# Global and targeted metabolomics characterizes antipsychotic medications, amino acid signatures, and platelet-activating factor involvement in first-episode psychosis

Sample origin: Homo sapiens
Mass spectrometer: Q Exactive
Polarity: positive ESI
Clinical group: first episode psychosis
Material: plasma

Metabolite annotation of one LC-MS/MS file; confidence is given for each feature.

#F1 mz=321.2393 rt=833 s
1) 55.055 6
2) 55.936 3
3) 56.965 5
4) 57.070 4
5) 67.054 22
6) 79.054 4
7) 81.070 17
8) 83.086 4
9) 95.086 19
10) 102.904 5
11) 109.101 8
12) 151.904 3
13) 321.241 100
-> Composition C18H34NaO3+; not identified further. This ion alone may not settle the call.
Peak assignments: m/z 321.241 C18H34NaO3+ precursor | m/z 109.101 C8H13+ | m/z 95.086 C7H11+ | m/z 83.086 C6H11+ | m/z 81.070 C6H9+ | m/z 79.054 C6H7+ | m/z 67.054 C5H7+ | m/z 57.070 C4H9+ | m/z 55.055 C4H7+

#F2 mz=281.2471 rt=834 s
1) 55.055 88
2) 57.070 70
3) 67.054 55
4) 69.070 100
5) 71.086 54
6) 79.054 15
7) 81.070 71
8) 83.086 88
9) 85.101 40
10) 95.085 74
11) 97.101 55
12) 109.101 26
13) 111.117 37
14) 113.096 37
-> Composition C18H33O2+; not identified further.
Peak assignments: m/z 113.096 C7H13O+ (loss of C11H20O) | m/z 111.117 C8H15+ (loss of C10H18O2) | m/z 109.101 C8H13+ (loss of C10H20O2) | m/z 97.101 C7H13+ (loss of C11H20O2) | m/z 95.085 C7H11+ (loss of C11H22O2) | m/z 85.101 C6H13+ (loss of C12H20O2) | m/z 83.086 C6H11+ (loss of C12H22O2) | m/z 81.070 C6H9+ | m/z 79.054 C6H7+ | m/z 71.086 C5H11+ | m/z 69.070 C5H9+ | m/z 67.054 C5H7+ | m/z 57.070 C4H9+ | m/z 55.055 C4H7+

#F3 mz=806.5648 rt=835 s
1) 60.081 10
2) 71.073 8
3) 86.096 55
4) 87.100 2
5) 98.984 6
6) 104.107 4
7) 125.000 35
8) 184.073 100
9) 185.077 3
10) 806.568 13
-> phosphatidylcholine; PC 38:6; C46H80NO8P; [M+H]+.
Peak assignments: m/z 806.568 C46H81NO8P+ precursor | m/z 184.073 C5H15NO4P+ | m/z 125.000 C2H6O4P+ | m/z 98.984 H4O4P+ | m/z 86.096 C5H12N+ | m/z 60.081 C3H10N+

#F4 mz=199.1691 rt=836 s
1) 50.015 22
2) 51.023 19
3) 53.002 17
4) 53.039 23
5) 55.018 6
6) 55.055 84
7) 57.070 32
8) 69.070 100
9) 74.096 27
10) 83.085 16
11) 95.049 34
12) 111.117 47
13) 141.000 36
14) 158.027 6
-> Likely formula C12H22O2 ([M+H]+, ion C12H23O2+).
Peak assignments: m/z 111.117 C8H15+ (loss of C4H8O2) | m/z 95.049 C6H7O+ (loss of C6H16O) | m/z 83.085 C6H11+ (loss of C6H12O2) | m/z 69.070 C5H9+ (loss of C7H14O2) | m/z 57.070 C4H9+ (loss of C8H14O2) | m/z 55.055 C4H7+ (loss of C8H16O2) | m/z 55.018 C3H3O+ (loss of C9H20O) | m/z 53.039 C4H5+ (loss of C8H18O2) | m/z 53.002 C3HO+ (loss of C9H22O) | m/z 51.023 C4H3+ (loss of C8H20O2) | m/z 50.015 C4H2+•
Possible structures for C12H22O2 [M+H]+ (probability): Citronellyloxyacetaldehyde, CC(C)=CCCC(C)CCOCC=O 20% | Citronellyl acetate, CC(=O)OCCC(C)CCC=C(C)C 9% | something else 71%

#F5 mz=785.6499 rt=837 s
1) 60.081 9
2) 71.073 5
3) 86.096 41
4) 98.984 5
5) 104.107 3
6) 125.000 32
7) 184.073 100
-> Fragments are those of a sphingomyelin. Mass fits SM 40:2;O2, C45H89N2O6P, as [M+H]+.
Peak assignments: m/z 184.073 C5H15NO4P+ | m/z 125.000 C2H6O4P+ | m/z 98.984 H4O4P+ | m/z 86.096 C5H12N+ | m/z 60.081 C3H10N+

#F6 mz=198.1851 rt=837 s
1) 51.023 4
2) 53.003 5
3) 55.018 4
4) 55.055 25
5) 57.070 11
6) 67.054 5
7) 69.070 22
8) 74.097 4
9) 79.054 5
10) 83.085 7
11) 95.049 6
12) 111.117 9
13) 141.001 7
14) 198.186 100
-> Likely formula C12H23NO ([M+H]+, ion C12H24NO+).
Peak assignments: m/z 198.186 C12H24NO+ precursor | m/z 111.117 C8H15+ (loss of C4H9NO) | m/z 95.049 C6H7O+ (loss of C6H17N) | m/z 83.085 C6H11+ (loss of C6H13NO) | m/z 79.054 C6H7+ (loss of C6H17NO) | m/z 74.097 C4H12N+ (loss of C8H12O) | m/z 69.070 C5H9+ (loss of C7H15NO) | m/z 67.054 C5H7+ (loss of C7H17NO) | m/z 57.070 C4H9+ (loss of C8H15NO) | m/z 55.055 C4H7+ (loss of C8H17NO) | m/z 55.018 C3H3O+ (loss of C9H21N) | m/z 53.003 C3HO+ (loss of C9H23N) | m/z 51.023 C4H3+ (loss of C8H21NO)
Possible structures for C12H23NO [M+H]+ (probability): Azacyclotridecan-2-one, O=C1CCCCCCCCCCCN1 30% | something else 70%

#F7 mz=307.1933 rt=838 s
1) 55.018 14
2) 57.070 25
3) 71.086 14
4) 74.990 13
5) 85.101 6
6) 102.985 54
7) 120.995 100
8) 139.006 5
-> Likely formula C15H30O4S ([M+H]+, ion C15H31O4S+).
Peak assignments: m/z 139.006 C3H7O4S+ (loss of C12H24) | m/z 120.995 C3H5O3S+ (loss of C12H26O) | m/z 102.985 C3H3O2S+ | m/z 85.101 C6H13+ | m/z 74.990 C2H3OS+ | m/z 71.086 C5H11+ | m/z 57.070 C4H9+ | m/z 55.018 C3H3O+
Possible structures for C15H30O4S [M+H]+ (probability): 3-dodecylsulfonylpropanoic acid, CCCCCCCCCCCCS(=O)(=O)CCC(=O)O 16% | something else 84%

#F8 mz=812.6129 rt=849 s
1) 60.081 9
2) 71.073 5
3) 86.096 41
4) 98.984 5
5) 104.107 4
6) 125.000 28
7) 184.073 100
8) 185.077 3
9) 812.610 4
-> Fragments are those of a phosphatidylcholine. Mass fits PC 38:3, C46H86NO8P, as [M+H]+.
Peak assignments: m/z 812.610 C46H87NO8P+ precursor | m/z 184.073 C5H15NO4P+ | m/z 125.000 C2H6O4P+ | m/z 98.984 H4O4P+ | m/z 86.096 C5H12N+ | m/z 60.081 C3H10N+

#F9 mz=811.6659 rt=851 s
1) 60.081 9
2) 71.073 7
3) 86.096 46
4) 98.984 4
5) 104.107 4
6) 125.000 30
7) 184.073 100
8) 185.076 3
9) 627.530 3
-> Lipid: SM 42:3;O2 (C47H91N2O6P, [M+H]+).
Peak assignments: m/z 184.073 C5H15NO4P+ | m/z 125.000 C2H6O4P+ | m/z 98.984 H4O4P+ | m/z 86.096 C5H12N+ | m/z 60.081 C3H10N+

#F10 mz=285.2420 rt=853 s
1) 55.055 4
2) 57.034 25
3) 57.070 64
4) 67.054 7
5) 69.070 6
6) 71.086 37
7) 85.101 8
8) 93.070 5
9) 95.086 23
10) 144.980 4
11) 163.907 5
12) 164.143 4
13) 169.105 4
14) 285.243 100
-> Composition C17H33O3+; not identified further.
Peak assignments: m/z 285.243 C17H33O3+ precursor | m/z 95.086 C7H11+ (loss of C10H22O3) | m/z 93.070 C7H9+ (loss of C10H24O3) | m/z 85.101 C6H13+ | m/z 71.086 C5H11+ | m/z 69.070 C5H9+ | m/z 67.054 C5H7+ | m/z 57.070 C4H9+ | m/z 57.034 C3H5O+ | m/z 55.055 C4H7+

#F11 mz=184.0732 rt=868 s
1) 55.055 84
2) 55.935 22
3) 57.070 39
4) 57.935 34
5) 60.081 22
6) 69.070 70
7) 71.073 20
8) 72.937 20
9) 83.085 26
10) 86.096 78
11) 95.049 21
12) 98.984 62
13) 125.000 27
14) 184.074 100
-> Composition C5H15NO4P+; not identified further. Possibly formed in the source.
Peak assignments: m/z 184.074 C5H15NO4P+ precursor | m/z 125.000 C2H6O4P+ (loss of C3H9N) | m/z 98.984 H4O4P+ (loss of C5H11N) | m/z 86.096 C5H12N+ (loss of H3PO4) | m/z 69.070 C5H9+ (loss of H6NO4P) | m/z 60.081 C3H10N+ (loss of C2H5O4P) | m/z 57.070 C4H9+ (loss of CH6NO4P) | m/z 55.055 C4H7+ (loss of CH8NO4P)

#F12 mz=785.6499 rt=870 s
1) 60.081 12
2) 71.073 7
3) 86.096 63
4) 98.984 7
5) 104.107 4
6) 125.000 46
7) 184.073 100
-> Fragments are those of a sphingomyelin. Mass fits SM 40:2;O2, C45H89N2O6P, as [M+H]+.
Peak assignments: m/z 184.073 C5H15NO4P+ | m/z 125.000 C2H6O4P+ | m/z 104.107 C5H14NO+ | m/z 98.984 H4O4P+ | m/z 86.096 C5H12N+ | m/z 60.081 C3H10N+

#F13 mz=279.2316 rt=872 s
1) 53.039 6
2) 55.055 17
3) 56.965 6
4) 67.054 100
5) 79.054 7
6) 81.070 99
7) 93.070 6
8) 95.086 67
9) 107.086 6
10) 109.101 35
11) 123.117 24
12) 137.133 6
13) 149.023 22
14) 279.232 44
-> Composition C18H31O2+; not identified further.
Peak assignments: m/z 279.232 C18H31O2+ precursor | m/z 137.133 C10H17+ (loss of C8H14O2) | m/z 123.117 C9H15+ (loss of C9H16O2) | m/z 109.101 C8H13+ (loss of C10H18O2) | m/z 107.086 C8H11+ (loss of C10H20O2) | m/z 95.086 C7H11+ (loss of C11H20O2) | m/z 93.070 C7H9+ (loss of C11H22O2) | m/z 81.070 C6H9+ (loss of C12H22O2) | m/z 79.054 C6H7+ | m/z 67.054 C5H7+ | m/z 55.055 C4H7+ | m/z 53.039 C4H5+

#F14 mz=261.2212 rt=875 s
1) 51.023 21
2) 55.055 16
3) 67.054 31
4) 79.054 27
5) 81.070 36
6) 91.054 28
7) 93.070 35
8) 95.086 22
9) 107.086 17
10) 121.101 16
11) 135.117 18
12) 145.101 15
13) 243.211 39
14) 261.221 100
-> Composition C18H29O+; not identified further.
Peak assignments: m/z 261.221 C18H29O+ precursor | m/z 243.211 C18H27+ (loss of H2O) | m/z 145.101 C11H13+ (loss of C7H16O) | m/z 135.117 C10H15+ (loss of C8H14O) | m/z 121.101 C9H13+ (loss of C9H16O) | m/z 107.086 C8H11+ (loss of C10H18O) | m/z 95.086 C7H11+ (loss of C11H18O) | m/z 93.070 C7H9+ (loss of C11H20O) | m/z 91.054 C7H7+ (loss of C11H22O) | m/z 81.070 C6H9+ (loss of C12H20O) | m/z 79.054 C6H7+ (loss of C12H22O) | m/z 67.054 C5H7+ (loss of C13H22O) | m/z 55.055 C4H7+ | m/z 51.023 C4H3+

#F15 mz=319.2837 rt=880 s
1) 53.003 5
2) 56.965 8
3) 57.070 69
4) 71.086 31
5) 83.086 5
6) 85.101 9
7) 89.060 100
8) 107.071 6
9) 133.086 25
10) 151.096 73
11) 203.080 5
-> Putatively Triethylene Glycol Monododecyl Ether (C18H38O4, [M+H]+): CCCCCCCCCCCCOCCOCCOCCO The spectrum does not place double bonds or branches.
Peak assignments: m/z 151.096 C6H15O4+ (loss of C12H24) | m/z 107.071 C4H11O3+ | m/z 85.101 C6H13+ | m/z 71.086 C5H11+ | m/z 57.070 C4H9+

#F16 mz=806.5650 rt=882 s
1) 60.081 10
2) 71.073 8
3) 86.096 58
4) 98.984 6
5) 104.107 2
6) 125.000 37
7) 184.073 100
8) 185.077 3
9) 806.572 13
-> Lipid: PC 38:6 (C46H80NO8P, [M+H]+).
Peak assignments: m/z 806.572 C46H81NO8P+ precursor | m/z 184.073 C5H15NO4P+ | m/z 125.000 C2H6O4P+ | m/z 98.984 H4O4P+ | m/z 86.096 C5H12N+ | m/z 60.081 C3H10N+

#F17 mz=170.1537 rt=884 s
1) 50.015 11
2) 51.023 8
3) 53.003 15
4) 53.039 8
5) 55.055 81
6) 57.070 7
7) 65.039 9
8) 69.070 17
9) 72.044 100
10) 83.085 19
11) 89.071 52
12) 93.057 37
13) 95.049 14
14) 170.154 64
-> Composition C10H20NO+; not identified further.
Peak assignments: m/z 170.154 C10H20NO+ precursor | m/z 83.085 C6H11+ (loss of C4H9NO) | m/z 72.044 C3H6NO+ (loss of C7H14) | m/z 69.070 C5H9+ (loss of C5H11NO) | m/z 65.039 C5H5+ (loss of C5H15NO) | m/z 57.070 C4H9+ (loss of C6H11NO) | m/z 55.055 C4H7+ (loss of C6H13NO) | m/z 53.039 C4H5+ (loss of C6H15NO) | m/z 53.003 C3HO+ (loss of C7H19N) | m/z 51.023 C4H3+ (loss of C6H17NO) | m/z 50.015 C4H2+•

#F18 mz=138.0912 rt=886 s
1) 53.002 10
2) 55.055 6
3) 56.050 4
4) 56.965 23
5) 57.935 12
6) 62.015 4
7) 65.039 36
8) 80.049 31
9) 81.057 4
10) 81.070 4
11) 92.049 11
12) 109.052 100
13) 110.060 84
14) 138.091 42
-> Likely formula C8H11NO ([M+H]+, ion C8H12NO+).
Peak assignments: m/z 138.091 C8H12NO+ precursor | m/z 110.060 C6H8NO+ (loss of C2H4) | m/z 109.052 C6H7NO+• | m/z 92.049 C6H6N+ (loss of C2H6O) | m/z 81.070 C6H9+ (loss of C2H3NO) | m/z 80.049 C5H6N+ (loss of C3H6O) | m/z 65.039 C5H5+ (loss of C3H7NO) | m/z 55.055 C4H7+ (loss of C4H5NO) | m/z 53.002 C3HO+ (loss of C5H11N)
Possible structures for C8H11NO [M+H]+ (probability): o-phenetidine, CCOc1ccccc1N 50% | p-phenetidine, CCOc1ccc(N)cc1 11% | something else 39%

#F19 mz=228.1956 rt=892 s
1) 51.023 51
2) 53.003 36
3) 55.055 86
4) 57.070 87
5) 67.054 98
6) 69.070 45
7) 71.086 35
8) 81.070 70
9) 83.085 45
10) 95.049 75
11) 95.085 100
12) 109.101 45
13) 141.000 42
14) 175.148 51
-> Composition C13H26NO2+; not identified further.
Peak assignments: m/z 175.148 C13H19+ (loss of 2 H2O + NH3) | m/z 109.101 C8H13+ (loss of C5H13NO2) | m/z 95.085 C7H11+ (loss of C6H15NO2) | m/z 95.049 C6H7O+ (loss of C7H19NO) | m/z 83.085 C6H11+ (loss of C7H15NO2) | m/z 81.070 C6H9+ (loss of C7H17NO2) | m/z 71.086 C5H11+ (loss of C8H15NO2) | m/z 69.070 C5H9+ (loss of C8H17NO2) | m/z 67.054 C5H7+ (loss of C8H19NO2) | m/z 57.070 C4H9+ (loss of C9H17NO2) | m/z 55.055 C4H7+ (loss of C9H19NO2) | m/z 53.003 C3HO+ (loss of C10H25NO) | m/z 51.023 C4H3+ (loss of C9H23NO2)

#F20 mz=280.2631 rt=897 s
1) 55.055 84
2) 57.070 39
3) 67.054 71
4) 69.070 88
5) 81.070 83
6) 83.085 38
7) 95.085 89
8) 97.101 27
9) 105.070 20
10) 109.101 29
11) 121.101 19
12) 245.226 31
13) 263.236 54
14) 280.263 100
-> Composition C18H34NO+; not identified further.
Peak assignments: m/z 280.263 C18H34NO+ precursor | m/z 263.236 C18H31O+ (loss of NH3) | m/z 245.226 C18H29+ (loss of H2O + NH3) | m/z 121.101 C9H13+ (loss of C9H21NO) | m/z 109.101 C8H13+ (loss of C10H21NO) | m/z 105.070 C8H9+ (loss of C10H25NO) | m/z 97.101 C7H13+ (loss of C11H21NO) | m/z 95.085 C7H11+ (loss of C11H23NO) | m/z 83.085 C6H11+ (loss of C12H23NO) | m/z 81.070 C6H9+ (loss of C12H25NO) | m/z 69.070 C5H9+ | m/z 67.054 C5H7+ | m/z 57.070 C4H9+ | m/z 55.055 C4H7+

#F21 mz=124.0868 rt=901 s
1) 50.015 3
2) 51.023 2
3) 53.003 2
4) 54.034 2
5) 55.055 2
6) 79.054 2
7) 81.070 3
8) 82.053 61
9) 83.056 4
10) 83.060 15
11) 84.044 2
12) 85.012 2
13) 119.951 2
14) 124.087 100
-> Composition C6H10N3+; not identified further.
Peak assignments: m/z 124.087 C6H10N3+ precursor | m/z 83.060 C4H7N2+ (loss of C2H3N) | m/z 55.055 C4H7+ (loss of C2H3N3)

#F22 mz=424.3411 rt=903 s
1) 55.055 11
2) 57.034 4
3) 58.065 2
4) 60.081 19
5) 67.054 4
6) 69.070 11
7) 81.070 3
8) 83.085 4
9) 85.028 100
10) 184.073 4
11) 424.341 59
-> Composition C25H46NO4+; not identified further. Likely class: Fatty Acyls.
Peak assignments: m/z 424.341 C25H46NO4+ precursor | m/z 85.028 C4H5O2+ | m/z 69.070 C5H9+ | m/z 60.081 C3H10N+ | m/z 55.055 C4H7+

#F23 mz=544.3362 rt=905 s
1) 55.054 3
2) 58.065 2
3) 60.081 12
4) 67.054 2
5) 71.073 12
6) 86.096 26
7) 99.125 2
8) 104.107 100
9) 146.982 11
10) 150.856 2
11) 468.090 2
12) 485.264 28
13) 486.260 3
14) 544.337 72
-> Likely formula C26H52NO7P ([M+Na]+, ion C26H52NNaO7P+).
Peak assignments: m/z 544.337 C26H52NNaO7P+ precursor | m/z 485.264 C23H43NaO7P+ (loss of C3H9N) | m/z 146.982 C2H5NaO4P+ | m/z 104.107 C5H14NO+ | m/z 86.096 C5H12N+ | m/z 60.081 C3H10N+

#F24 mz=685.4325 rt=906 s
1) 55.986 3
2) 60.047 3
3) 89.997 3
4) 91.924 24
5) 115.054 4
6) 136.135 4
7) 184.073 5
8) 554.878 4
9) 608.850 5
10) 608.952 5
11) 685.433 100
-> No annotation.

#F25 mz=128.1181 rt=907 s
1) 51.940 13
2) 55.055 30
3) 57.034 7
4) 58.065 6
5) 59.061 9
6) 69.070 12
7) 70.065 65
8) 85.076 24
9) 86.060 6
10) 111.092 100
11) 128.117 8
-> Likely formula C6H13N3 ([M+H]+, ion C6H14N3+).
Peak assignments: m/z 128.117 C6H14N3+ precursor | m/z 111.092 C6H11N2+ (loss of NH3) | m/z 85.076 C4H9N2+ (loss of C2H5N) | m/z 70.065 C4H8N+ (loss of C2H6N2) | m/z 69.070 C5H9+ (loss of CH5N3) | m/z 59.061 C2H7N2+ (loss of C4H7N) | m/z 58.065 C3H8N+ (loss of C3H6N2) | m/z 55.055 C4H7+ (loss of C2H7N3)
Possible structures for C6H13N3 [M+H]+ (probability): 2-(2-methyl-4,5-dihydroimidazol-1-yl)ethanamine, CC1=NCCN1CCN 23% | (2-methyl-1,4,5,6-tetrahydropyrimidin-6-yl)methanamine, CC1=NCCC(CN)N1 6% | 2,6-dimethyl-1,4,5,6-tetrahydropyrimidin-4-amine, CC1=NC(N)CC(C)N1 4% | something else 67%

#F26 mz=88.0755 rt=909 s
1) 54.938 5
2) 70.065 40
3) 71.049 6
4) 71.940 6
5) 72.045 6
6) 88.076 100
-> Likely formula C4H9NO ([M+H]+, ion C4H10NO+).
Peak assignments: m/z 88.076 C4H10NO+ precursor | m/z 72.045 C3H6NO+ (loss of CH4) | m/z 71.049 C4H7O+ (loss of NH3) | m/z 70.065 C4H8N+ (loss of H2O)
Possible structures for C4H9NO [M+H]+ (probability): Butyramide, CCCC(N)=O 36% | Isobutyramide, CC(C)C(N)=O 18% | something else 46%

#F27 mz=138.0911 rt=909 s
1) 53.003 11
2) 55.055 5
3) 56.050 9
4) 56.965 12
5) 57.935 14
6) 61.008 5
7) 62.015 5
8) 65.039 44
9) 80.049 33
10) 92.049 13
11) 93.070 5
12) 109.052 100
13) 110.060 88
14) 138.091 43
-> Likely formula C8H11NO ([M+H]+, ion C8H12NO+). Likely class: Phenol ethers.
Peak assignments: m/z 138.091 C8H12NO+ precursor | m/z 110.060 C6H8NO+ (loss of C2H4) | m/z 109.052 C6H7NO+• | m/z 93.070 C7H9+ (loss of CH3NO) | m/z 92.049 C6H6N+ (loss of C2H6O) | m/z 80.049 C5H6N+ (loss of C3H6O) | m/z 65.039 C5H5+ (loss of C3H7NO) | m/z 56.050 C3H6N+ (loss of C5H6O) | m/z 55.055 C4H7+ (loss of C4H5NO) | m/z 53.003 C3HO+ (loss of C5H11N)
Possible structures for C8H11NO [M+H]+ (probability): o-phenetidine, CCOc1ccccc1N 49% | p-phenetidine, CCOc1ccc(N)cc1 11% | something else 40%

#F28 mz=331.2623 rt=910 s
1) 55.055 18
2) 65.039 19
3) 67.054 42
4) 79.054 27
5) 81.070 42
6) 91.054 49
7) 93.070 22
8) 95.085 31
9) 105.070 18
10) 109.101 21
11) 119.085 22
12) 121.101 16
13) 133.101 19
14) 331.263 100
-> Composition C22H35O2+; not identified further.
Peak assignments: m/z 331.263 C22H35O2+ precursor | m/z 133.101 C10H13+ (loss of C12H22O2) | m/z 121.101 C9H13+ | m/z 119.085 C9H11+ | m/z 109.101 C8H13+ | m/z 105.070 C8H9+ | m/z 95.085 C7H11+ | m/z 93.070 C7H9+ | m/z 91.054 C7H7+ | m/z 81.070 C6H9+ | m/z 79.054 C6H7+ | m/z 67.054 C5H7+ | m/z 65.039 C5H5+ | m/z 55.055 C4H7+

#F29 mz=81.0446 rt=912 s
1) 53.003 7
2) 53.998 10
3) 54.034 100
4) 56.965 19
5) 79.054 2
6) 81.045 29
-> Composition C4H5N2+; not identified further. Possibly formed in the source.
Peak assignments: m/z 81.045 C4H5N2+ precursor | m/z 54.034 C3H4N+ (loss of HCN)

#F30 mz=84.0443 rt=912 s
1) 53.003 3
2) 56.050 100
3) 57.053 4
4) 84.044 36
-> Composition C4H6NO+; not identified further.
Peak assignments: m/z 84.044 C4H6NO+ precursor | m/z 56.050 C3H6N+ (loss of CO)

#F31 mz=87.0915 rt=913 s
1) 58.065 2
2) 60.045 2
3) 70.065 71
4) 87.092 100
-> Likely formula C4H10N2 ([M+H]+, ion C4H11N2+).
Peak assignments: m/z 87.092 C4H11N2+ precursor | m/z 70.065 C4H8N+ (loss of NH3)
Possible structures for C4H10N2 [M+H]+ (probability): 2-methylcyclopropane-1,1-diamine, CC1CC1(N)N 6% | 2-(methylideneamino)propan-2-amine, C=NC(C)(C)N 5% | something else 89%

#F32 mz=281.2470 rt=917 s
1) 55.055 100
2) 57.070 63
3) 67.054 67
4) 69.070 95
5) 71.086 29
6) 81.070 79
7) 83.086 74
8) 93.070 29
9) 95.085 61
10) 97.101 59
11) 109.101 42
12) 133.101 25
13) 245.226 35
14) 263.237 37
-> C18H32O2, seen as [M+H]+: FA 18:2.
Peak assignments: m/z 263.237 C18H31O+ (loss of H2O) | m/z 245.226 C18H29+ (loss of 2 H2O) | m/z 133.101 C10H13+ (loss of C8H20O2) | m/z 109.101 C8H13+ (loss of C10H20O2) | m/z 97.101 C7H13+ (loss of C11H20O2) | m/z 95.085 C7H11+ (loss of C11H22O2) | m/z 93.070 C7H9+ (loss of C11H24O2) | m/z 83.086 C6H11+ (loss of C12H22O2) | m/z 81.070 C6H9+ | m/z 71.086 C5H11+ | m/z 69.070 C5H9+ | m/z 67.054 C5H7+ | m/z 57.070 C4H9+ | m/z 55.055 C4H7+

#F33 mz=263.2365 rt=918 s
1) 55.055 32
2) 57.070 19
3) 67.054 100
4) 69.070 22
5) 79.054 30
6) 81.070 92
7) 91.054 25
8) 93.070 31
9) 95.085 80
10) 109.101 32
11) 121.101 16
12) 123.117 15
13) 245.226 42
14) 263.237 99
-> Composition C18H31O+; not identified further.
Peak assignments: m/z 263.237 C18H31O+ precursor | m/z 245.226 C18H29+ (loss of H2O) | m/z 123.117 C9H15+ (loss of C9H16O) | m/z 121.101 C9H13+ (loss of C9H18O) | m/z 109.101 C8H13+ (loss of C10H18O) | m/z 95.085 C7H11+ (loss of C11H20O) | m/z 93.070 C7H9+ (loss of C11H22O) | m/z 91.054 C7H7+ (loss of C11H24O) | m/z 81.070 C6H9+ (loss of C12H22O) | m/z 79.054 C6H7+ (loss of C12H24O) | m/z 69.070 C5H9+ (loss of C13H22O) | m/z 67.054 C5H7+ (loss of C13H24O) | m/z 57.070 C4H9+ | m/z 55.055 C4H7+
